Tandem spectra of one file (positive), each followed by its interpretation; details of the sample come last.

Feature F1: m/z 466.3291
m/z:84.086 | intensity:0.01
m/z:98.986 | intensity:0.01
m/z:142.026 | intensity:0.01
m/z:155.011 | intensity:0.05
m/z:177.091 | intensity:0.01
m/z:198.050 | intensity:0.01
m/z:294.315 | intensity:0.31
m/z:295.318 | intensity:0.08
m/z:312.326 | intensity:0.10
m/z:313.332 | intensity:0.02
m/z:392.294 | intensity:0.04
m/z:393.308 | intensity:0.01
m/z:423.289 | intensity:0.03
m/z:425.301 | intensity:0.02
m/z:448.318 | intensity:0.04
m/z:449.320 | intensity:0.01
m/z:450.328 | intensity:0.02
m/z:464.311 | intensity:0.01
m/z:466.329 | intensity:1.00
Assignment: Ion C23H49NO6P+, likely [M+H]+ of C23H48NO6P; structure open. Estimated probability 0.96. Retention 8.6 min.
Chance of each structure for C23H48NO6P [M+H]+: 0.09 CCCCCCCCC=CCCCCCCCCNCCOP(=O)(O)OCC(O)CO (in silico); 0.91 not listed
Fragment ions: m/z 466.329 precursor; m/z 448.318 C23H47NO5P+; m/z 425.301 C21H46O6P+; m/z 312.326 C20H42NO+; m/z 294.315 C20H40N+; m/z 155.011 C3H8O5P+

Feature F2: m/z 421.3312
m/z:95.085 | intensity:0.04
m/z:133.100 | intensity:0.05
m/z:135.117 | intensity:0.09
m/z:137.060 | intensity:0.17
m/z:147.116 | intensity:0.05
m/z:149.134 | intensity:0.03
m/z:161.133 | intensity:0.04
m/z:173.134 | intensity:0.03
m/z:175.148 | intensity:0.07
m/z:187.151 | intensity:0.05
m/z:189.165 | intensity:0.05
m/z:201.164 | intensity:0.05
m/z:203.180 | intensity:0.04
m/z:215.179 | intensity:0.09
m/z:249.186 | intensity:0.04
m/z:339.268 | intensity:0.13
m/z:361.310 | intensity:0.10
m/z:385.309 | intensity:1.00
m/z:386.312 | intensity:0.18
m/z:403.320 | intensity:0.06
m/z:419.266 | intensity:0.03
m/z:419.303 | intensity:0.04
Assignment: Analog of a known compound (CC(CCC(=O)O)C1CCC2C3CCC4C(O)C(O)CCC4(C)C3CCC12C); mass difference +28.0313, +C2H4. That gives C26H44O4 ([M+H]+). The link is tentative. Retention 8.6 min.
Fragment ions: m/z 385.309 C26H41O2+; m/z 339.268 C24H35O+; m/z 215.179 C16H23+; m/z 203.180 C15H23+; m/z 201.164 C15H21+; m/z 175.148 C13H19+; m/z 161.133 C12H17+; m/z 147.116 C11H15+; m/z 135.117 C10H15+; m/z 95.085 C7H11+

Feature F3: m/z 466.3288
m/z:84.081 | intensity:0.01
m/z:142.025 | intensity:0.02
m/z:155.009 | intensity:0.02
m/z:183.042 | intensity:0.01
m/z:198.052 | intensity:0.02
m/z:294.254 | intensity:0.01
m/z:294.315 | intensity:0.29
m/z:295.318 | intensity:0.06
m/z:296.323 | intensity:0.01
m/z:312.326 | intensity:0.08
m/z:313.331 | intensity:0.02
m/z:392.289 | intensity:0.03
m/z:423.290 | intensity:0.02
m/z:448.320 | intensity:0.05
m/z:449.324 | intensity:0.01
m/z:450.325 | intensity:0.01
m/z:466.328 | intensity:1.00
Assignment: Ion C23H49NO6P+, likely [M+H]+ of C23H48NO6P; structure open. Estimated probability 0.97. Retention 8.6 min.
Chance of each structure for C23H48NO6P [M+H]+: 0.09 CCCCCCCCC=CCCCCCCCCNCCOP(=O)(O)OCC(O)CO (in silico); 0.91 not listed
Fragment ions: m/z 466.328 precursor; m/z 312.326 C20H42NO+; m/z 294.315 C20H40N+; m/z 198.052 C5H13NO5P+

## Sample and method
Source: Mus musculus
Mass spectrometer: Bruker impact HD (Q-TOF)
Time: embryonic day 15.5
Data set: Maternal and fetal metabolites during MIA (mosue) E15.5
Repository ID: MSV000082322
